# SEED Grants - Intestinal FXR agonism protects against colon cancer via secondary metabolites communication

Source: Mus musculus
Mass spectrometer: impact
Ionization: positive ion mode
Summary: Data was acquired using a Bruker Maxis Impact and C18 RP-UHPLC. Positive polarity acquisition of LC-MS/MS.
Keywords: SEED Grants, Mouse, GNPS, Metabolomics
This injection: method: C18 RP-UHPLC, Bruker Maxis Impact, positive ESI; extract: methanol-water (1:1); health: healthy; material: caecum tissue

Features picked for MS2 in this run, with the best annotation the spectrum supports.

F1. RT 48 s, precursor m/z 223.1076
95.0536 8
96.0425 6
103.0608 15
120.0507 6
120.0799 100 C8H10N+
121.0865 27
125.9655 7
135.8937 7
151.0850 5
154.1222 6
156.9525 6
158.9869 5
166.0897 7
179.0608 6
188.0693 6
189.0240 6
200.0999 5
203.1039 5
210.1508 6
Ion C11H15N2O3+, likely [M+H]+ of C11H14N2O3; structure open. Class: Carboxylic acids and derivatives.
Structure candidates for C11H14N2O3 [M+H]+, most likely first: Glycyl-phenylalanine, NCC(=O)NC(Cc1ccccc1)C(=O)O, p=34% | something else, p=66%

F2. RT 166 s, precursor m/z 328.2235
84.0814 4 C5H10N+
86.0945 5
99.0936 4
100.0758 32 C5H10NO+
104.0544 5
110.0717 14 C5H8N3+
116.0714 59 C5H10NO2+
120.0805 13 C8H10N+
129.1138 4
136.0741 11
140.1461 4
167.1548 56 C10H19N2+
168.1368 18
171.1492 16 C9H19N2O+
183.1466 5
185.1641 8 C10H21N2O+
190.0603 5
195.1483 6 C11H19N2O+
196.1335 35 C11H18NO2+
201.1227 4 C9H17N2O3+
212.1267 5
213.1597 100 C11H21N2O2+
214.1648 17
229.1530 57
230.1559 4
252.1134 8
260.1973 4 C12H26N3O3+ loss of C4H4O
311.1994 29
Ion C16H30N3O4+, likely [M+H]+ of C16H29N3O4; structure open.
Structure candidates for C16H29N3O4 [M+H]+, most likely first: Val-Leu-Pro, CC(C)CC(NC(=O)C(N)C(C)C)C(=O)N1CCCC1C(=O)O, p=6% | Val-Ile-Pro, CCC(C)C(NC(=O)C(N)C(C)C)C(=O)N1CCCC1C(=O)O, p=4% | something else, p=90%

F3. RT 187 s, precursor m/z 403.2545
86.0964 12 C5H12N+
110.0716 6 C5H8N3+
116.0727 4
120.0801 15 C8H10N+
132.0992 13
136.0745 4
142.1266 4
143.1185 100 C7H15N2O+
144.1193 8
155.0827 10
156.0775 6
157.0977 5 C7H13N2O2+
159.0886 7
167.0522 4
169.1315 8
171.1131 8 C8H15N2O2+
173.1281 8 C8H17N2O2+
175.1130 4
187.1437 28 C9H19N2O2+
197.1287 8 C10H17N2O2+
201.1245 4
215.1398 12
233.1501 28 C10H21N2O4+
244.1265 4
262.1212 4
272.1628 12 C15H20N4O+•
283.0963 4
385.2450 6 C18H33N4O5+ loss of H2O
Ion C18H35N4O6+, likely [M+H]+ of C18H34N4O6; structure open.
Structure candidates for C18H34N4O6 [M+H]+, most likely first: CC(C)CC(NC(=O)C(NC(=O)C(CC(C)C)NC(=O)CN)C(C)O)C(=O)O (in silico), p=7% | CCC(C)C(NC(=O)CN)C(=O)NC(C(=O)NC(CC(C)C)C(=O)O)C(C)O (in silico), p=3% | CCC(C)C(NC(=O)C(NC(=O)C(CC(C)C)NC(=O)CN)C(C)O)C(=O)O (in silico), p=3% | something else, p=87%

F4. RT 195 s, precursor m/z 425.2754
86.0965 4 C5H12N+
98.0623 5
116.0732 8
117.0713 5
120.0792 18
126.0546 7 C6H8NO2+
130.0634 4
136.0728 12
155.1176 4 C8H15N2O+
158.0849 4
159.0900 4
169.1331 57 C9H17N2O+
170.1366 7
171.1174 4 C13H15+
173.1274 7 C8H17N2O2+
183.1488 92 C10H19N2O+
184.1499 8
197.1284 21 C10H17N2O2+
211.1444 100 C11H19N2O2+
212.1447 9
215.1436 4 C15H19O+
239.1105 4
241.1522 4
265.1580 4
283.1009 4
285.1586 4
310.2109 11
312.1921 6 C15H26N3O4+
Ion C21H37N4O5+, likely [M+H]+ of C21H36N4O5; structure open.
Structure candidates for C21H36N4O5 [M+H]+, most likely first: CC(C)CC(N)C(=O)N1CCCC1C(=O)NC(C(=O)N1CCCC1C(=O)O)C(C)C (in silico), p=14% | CCC(C)C(N)C(=O)N1CCCC1C(=O)NC(C(=O)N1CCCC1C(=O)O)C(C)C (in silico), p=4% | something else, p=82%

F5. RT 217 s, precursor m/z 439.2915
84.0815 3
86.0971 13 C5H12N+
98.0604 3
116.0696 17 C5H10NO2+
120.0807 8 C8H10N+
126.0542 9 C6H8NO2+
136.0783 5
153.1022 3
155.1531 3
159.0883 4 C5H11N4O2+
167.1528 3
183.1483 78 C10H19N2O+
184.1529 6
185.1696 5
198.1225 3
200.1302 19 C13H16N2+•
210.1568 5
211.1430 100 C11H19N2O2+
212.1490 7
215.1379 3
228.1266 3
229.1545 19 C11H21N2O3+
252.1722 5
280.1631 3
324.2295 8
326.2068 19 C16H28N3O4+
327.2070 6 C20H27N2O2+
437.2015 7
Ion C22H39N4O5+, likely [M+H]+ of C22H38N4O5; structure open.
Structure candidates for C22H38N4O5 [M+H]+, most likely first: CC(C)CC(N)C(=O)N1CCCC1C(=O)NC(CC(C)C)C(=O)N1CCCC1C(=O)O (in silico), p=7% | CCC(C)C(N)C(=O)N1CCCC1C(=O)NC(CC(C)C)C(=O)N1CCCC1C(=O)O (in silico), p=4% | CCC(C)C(NC(=O)C1CCCN1C(=O)C(N)CC(C)C)C(=O)N1CCCC1C(=O)O (in silico), p=3% | something else, p=86%

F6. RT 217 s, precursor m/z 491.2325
86.1010 8
104.0526 47 C4H10NS+
106.0497 8 C3H8NO3+
110.0694 12
116.0706 29 C5H10NO2+
120.0816 52 C8H10N+
121.0878 9
136.0746 34 C8H10NO+
145.0593 19
162.0864 22 C5H12N3O3+
181.1008 14
199.0913 9
201.1050 90 C9H17N2OS+
205.1012 9
206.0792 18 C9H10N4O2+•
211.1457 8
217.1339 100 C13H17N2O+
218.1388 8
220.0636 10 C8H14NO4S+
229.0993 66 C10H17N2O2S+
229.1511 8
235.1005 9
235.1769 9 C9H23N4O3+
245.1273 31 C14H17N2O2+
263.1414 28
274.1817 8
376.1684 38 C19H26N3O3S+
377.1790 9 C22H25N4S+
Ion C24H35N4O5S+, likely [M+H]+ of C24H34N4O5S; structure open.
Structure candidates for C24H34N4O5S [M+H]+, most likely first: CSCCC(N)C(=O)N1CCCC1C(=O)NC(Cc1ccccc1)C(=O)N1CCCC1C(=O)O (in silico), p=22% | something else, p=78%

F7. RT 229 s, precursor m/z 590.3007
86.0964 4
110.0676 5
116.0695 8
117.0716 5
120.0806 10 C8H10N+
136.0756 13 C8H10NO+
155.1163 5
169.1333 3
187.1071 4
199.1765 3
200.1110 3
201.1223 5 C9H17N2O3+
203.1239 16
204.1294 3
209.1057 4 C6H17N4O2S+
212.1017 5 C9H14N3O3+
213.1235 100 C10H17N2O3+
214.1299 9 C8H16N5O2+
215.1342 3
217.1359 9 C10H21N2OS+
218.1404 3
231.1176 14
242.1531 3
245.1304 8
251.1203 3
333.0659 4
360.1872 5 C14H26N5O6+
362.1785 3
Ion C29H44N5O6S+, likely [M+H]+ of C29H43N5O6S; structure open.
Structure candidates for C29H43N5O6S [M+H]+, most likely first: CSCCC(NC(=O)C(N)C(C)C)C(=O)NC(Cc1ccccc1)C(=O)N1CCCC1C(=O)N1CCCC1C(=O)O (in silico), p=20% | something else, p=80%

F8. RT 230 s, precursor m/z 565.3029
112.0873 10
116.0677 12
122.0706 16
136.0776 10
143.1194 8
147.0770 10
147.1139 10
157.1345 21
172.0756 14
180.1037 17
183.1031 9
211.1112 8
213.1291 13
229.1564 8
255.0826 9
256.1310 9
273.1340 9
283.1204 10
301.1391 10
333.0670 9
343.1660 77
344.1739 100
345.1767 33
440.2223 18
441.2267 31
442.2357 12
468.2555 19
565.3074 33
Unassigned.

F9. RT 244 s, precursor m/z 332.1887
91.0547 17 C7H7+
95.0847 33 C7H11+
105.0345 18
107.0850 50 C8H11+
117.0711 21
119.0831 12
121.0636 29
131.0846 34 C10H11+
133.0651 17 C9H9O+
133.1006 18 C10H13+
135.0819 23
137.0961 12 C9H13O+
141.0693 20 C11H9+
147.1164 24 C11H15+
149.1329 51 C11H17+
159.1178 35
173.1318 100 C13H17+
174.1339 12
177.1284 17
183.1134 13
191.1442 73
192.1450 20
195.1413 13
201.1281 69 C14H17O+
209.1517 19
219.1371 67 C14H19O2+
237.1488 20 C14H21O3+ loss of C2H9NOS
255.1582 24 C14H23O4+ loss of C2H7NS
Composition C16H30NO4S+; not identified further.

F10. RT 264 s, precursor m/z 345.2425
95.0873 10
105.0695 21 C8H9+
107.0846 17 C8H11+
119.0851 17 C9H11+
121.1007 26 C9H13+
131.0869 15
133.1009 21 C10H13+
143.0846 18 C11H11+
145.1009 34 C11H13+
147.1173 30 C11H15+
157.1004 19 C12H13+
159.1164 49 C12H15+
161.1314 27 C12H17+
171.1171 17 C13H15+
173.1334 29
175.1474 9 C13H19+
185.1320 25 C14H17+
197.1341 13
199.1482 24 C15H19+
211.1484 24 C16H19+
225.1632 18 C17H21+
241.1943 10 C18H25+
253.1950 100 C19H25+ loss of C3H8O3
254.1991 31
271.2035 11
281.2283 24
309.2212 13 C22H29O+ loss of 2 H2O
327.2316 34 C22H31O2+ loss of H2O
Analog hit: a known compound | CC1(C(=O)O)CCCC2(C)C1CCC13CC(CCC21)C1(CO)OC31 | [M+H-H2O]+ | delta +28.0313 | +C2H4. 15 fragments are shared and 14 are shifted. Ion formula C22H33O3+. Treat the relationship as a lead only.

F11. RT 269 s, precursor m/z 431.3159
131.0860 34 C10H11+
133.1024 23
145.1015 38 C11H13+
147.1167 66 C11H15+
157.1003 21 C12H13+
159.1173 44 C12H15+
161.1303 24
171.1168 26 C13H15+
173.1324 37 C13H17+
183.1155 26
187.1471 31 C14H19+
191.1419 19 C13H19O+
197.1326 26 C15H17+
201.1611 52
213.1606 27
221.1493 25
225.1649 26
242.1208 27
252.1848 30
253.1946 89 C19H25+
255.2100 25 C19H27+
270.1973 19 C19H26O+•
271.2050 33 C19H27O+
300.1286 21
395.2945 100 C27H39O2+ loss of 2 H2O
396.2991 24
413.3082 23
414.2303 37
Composition C27H43O4+; not identified further. Class: Steroids and steroid derivatives.

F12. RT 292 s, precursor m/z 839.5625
337.2546 1
355.2637 12 C24H35O2+
356.2659 4
373.2731 8 C24H37O3+
374.2755 5
375.2760 1
391.2816 1
429.2607 18 C24H38NaO5+
430.2631 7
431.2758 100 C24H40NaO5+
432.2792 22
433.2832 2
447.2712 8 C24H40NaO6+
448.2754 3
449.2877 5 C24H42NaO6+
465.2531 2
632.4108 9
632.9154 6
633.4140 5
633.9187 1
819.5075 2
820.5151 1
837.5164 1
Composition C48H80NaO10+; not identified further.

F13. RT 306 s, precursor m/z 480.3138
131.0821 11
133.1011 11 C10H13+
143.0801 11
159.0878 11
161.1326 18 C12H17+
174.1028 10 C12H14O+•
185.1347 10 C11H21S+
199.1503 13 C12H23S+
209.1313 26 C16H17+
211.1466 11
227.1414 36
235.1485 10 C18H19+
243.1371 12 C16H19O2+
249.1670 10 C16H25S+
270.1851 14 C18H24NO+
291.2009 11 C18H29NS+•
317.2292 25 C21H33S+
318.1837 11
318.2278 20
335.2359 100 C24H31O+
353.2471 25 C24H33O2+
355.2576 12
426.2824 31 C27H40NOS+ loss of 3 H2O
444.2105 10
444.2981 25
461.2226 18
462.3024 21 C27H44NO3S+ loss of H2O
463.2767 11
Composition C27H46NO4S+; not identified further.
Structure candidates for C27H45NO4S [M+H]+, most likely first: CSCCNC(=O)CCC(C)C1CCC2C3C(=O)CC4CC(O)CCC4(C)C3CC(O)C12C, p=15% | something else, p=85%

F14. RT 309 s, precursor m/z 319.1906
106.0622 6
109.1002 8 C8H13+
113.0576 8
119.0875 8
131.0858 7 C10H11+
133.1042 11
145.0577 9
149.0968 8 C10H13O+
150.0973 8
163.1116 6 C11H15O+
165.0914 100 C10H13O2+
166.0953 18
176.1149 7
177.0852 15
179.0711 6
187.1123 8 C13H15O+
189.0876 8
201.0961 8
202.0964 8
203.1056 48 C13H15O2+
204.1093 8
205.1233 13
240.1505 13 C17H20O+•
247.0887 6
267.0281 6
273.1830 6
283.1671 11
301.1778 9
Composition C19H27O4+; not identified further.

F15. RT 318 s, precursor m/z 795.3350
105.0676 6
136.0755 7
161.1312 10
167.1160 5
173.1255 6
247.1060 5
259.1715 6
341.2049 8
345.1605 5
353.2462 15 C24H33O2+
355.2661 11
357.2777 5 C24H37O2+
367.1572 5 C13H28NaO10+
367.2673 15
368.2642 9
369.2414 12 C24H33O3+
371.2550 10 C22H36NaO3+
387.2483 14
389.2051 5
389.2719 10
391.2059 8 C29H27O+
401.1922 7 C21H30NaO6+
405.1767 8
409.1649 100 C24H25O6+
410.1631 24 C29H23NaO+•
423.1730 6 C32H23O+
425.1808 5 C21H29O9+
588.4188 5
Ion C44H52NaO12+, likely [2M+Na]+ of C22H26O6; structure open. Another ion of the same compound would help confirm this.

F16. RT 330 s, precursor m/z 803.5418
355.2572 1
373.2750 1
409.1608 8 C22H26NaO6+
410.1618 2
411.1681 1
411.2532 5 C26H35O4+
412.2554 1
413.2659 100 C24H38NaO4+
414.2690 24
415.2805 11 C24H40NaO4+
416.2815 2
431.2758 2
Composition C48H76NaO8+; not identified further.

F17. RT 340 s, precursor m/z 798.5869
245.1551 2
309.2581 25 C23H33+
310.2605 6
319.2406 1
327.2691 1
337.2529 10 C24H33O+
338.2558 3
355.2627 57 C24H35O2+
356.2666 13
357.2738 1
373.2737 92 C24H37O3+
374.2768 26
375.2797 4
391.2843 100 C24H39O4+
392.2868 24
393.2910 3
401.2550 2
405.2574 1
408.3119 2
409.1653 22
410.1687 5
410.2580 3
410.7573 2
413.2669 29 C26H37O4+
414.2685 1
431.2796 2
605.3967 4
605.8970 3
Composition C48H80NO8+; not identified further. Another ion of the same compound would help confirm this.

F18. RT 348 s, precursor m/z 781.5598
120.0801 3
136.0750 7
147.1180 4
159.1134 6
161.1299 3
193.1163 4
245.1520 8
275.2037 3
279.2336 3
289.2144 6
293.2415 4
313.2161 14 C21H29O2+
314.2249 3
319.2416 3
337.2527 14 C24H33O+
355.2623 100 C24H35O2+
356.2611 16
357.2013 3
357.2750 3
373.2745 31
374.2780 9
375.2812 3
389.2321 4
391.2096 4
391.2430 3
393.1678 3
393.2509 3
779.4978 5
Composition C48H77O8+; not identified further.

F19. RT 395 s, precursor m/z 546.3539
104.1067 15 C5H14NO+
109.1000 11
140.0675 15
148.0039 6
161.1322 8 C12H17+
184.0741 100
189.1654 13
191.9867 7
215.1838 6
225.1237 6
231.1786 8
233.1789 6
243.2099 7 C18H27+
275.2353 6
277.2148 7 C18H29O2+
283.2284 6
289.2192 8
293.1422 6
299.1439 6
324.2108 7
325.1368 7
331.7399 9
337.2069 6
429.2608 7
503.3142 6
511.3362 6
527.3350 7
528.3421 13
Lipid: LPC 20:3 (C28H52NO7P, [M+H]+). Double-bond position and branching are not determined.

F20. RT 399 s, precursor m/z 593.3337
167.0991 1
180.1020 41 C10H14NO2+
181.1044 6
273.1583 2
299.1408 2
301.1547 100 C17H21N2O3+
302.1580 17
303.1695 6 C17H23N2O3+
304.1694 3
466.2328 8 C26H32N3O5+
467.2387 5
468.2430 1
Ion C33H45N4O6+, likely [M+H]+ of C33H44N4O6; structure open.
Structure candidates for C33H44N4O6 [M+H]+, most likely first: Urobilinogen, CCC1=C(C)C(Cc2[nH]c(Cc3[nH]c(CC4NC(=O)C(C)=C4CC)c(C)c3CCC(=O)O)c(CCC(=O)O)c2C)NC1=O, p=45% | something else, p=55%

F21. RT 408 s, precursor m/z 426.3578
85.0288 51 C4H5O2+
86.0299 3
95.0815 2
97.0636 3
107.0857 6 C8H11+
111.1116 2
135.1170 5 C10H15+
144.1028 14
149.1322 3 C11H17+
162.1120 3 C7H16NO3+
163.1477 6 C12H19+
167.1363 2
179.0311 2
227.1294 3
241.1422 3 C13H21O4+
247.2384 2
255.1640 3
265.2530 6 C18H33O+
269.1735 5 C15H25O4+
283.1920 5
297.2083 2
311.2184 6
319.1995 2
324.3296 4
325.2422 3
367.2783 11
368.2843 3
426.3571 100 C25H48NO4+ precursor
Composition C25H48NO4+; not identified further.

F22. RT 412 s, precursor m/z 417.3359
95.0865 24
107.0846 35 C8H11+
109.0997 38
119.0844 21 C9H11+
121.1010 34 C9H13+
123.1184 24
131.0858 26 C10H11+
133.1020 45
135.1158 55 C10H15+
145.0997 36
147.1160 72 C11H15+
149.1333 37
161.1323 57 C12H17+
175.1474 52 C13H19+
187.1478 40 C14H19+
189.1639 46 C14H21+
201.1637 63 C15H21+
203.1761 27
215.1804 31
229.1931 22
235.1728 21
237.1825 41
243.2101 31 C18H27+
257.2283 25
289.2186 23
317.2490 34
399.3255 100 C27H43O2+ loss of H2O
400.3339 27 C27H44O2+•
Composition C27H45O3+; not identified further.

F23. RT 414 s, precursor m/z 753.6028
109.1009 3
135.1171 6 C10H15+
149.1326 9 C11H17+
163.1479 9 C12H19+
177.1633 7 C13H21+
181.1222 6 C11H17O2+
189.1646 3
191.1794 4
195.1379 12 C12H19O2+
203.1801 3
205.1588 3
205.1945 3
209.1542 8 C13H21O2+
217.1955 3
223.1687 5 C14H23O2+
235.1699 4 C15H23O2+
237.1845 3
245.2262 5 C18H29+
249.1853 9 C16H25O2+
263.2016 8
277.2153 4
323.2744 14
324.2769 3
341.2835 17 C24H37O+
342.2874 4
359.2945 100 C24H39O2+
360.2982 26
361.3021 3
Composition C48H81O6+; not identified further. Class: Steroids and steroid derivatives.

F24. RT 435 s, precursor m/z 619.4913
321.2400 100 C18H34NaO3+
322.2437 17
323.2450 2
393.9728 2
455.9872 1
475.9939 2
477.9891 2
540.0076 7
558.0211 2
Composition C36H68NaO6+; not identified further.
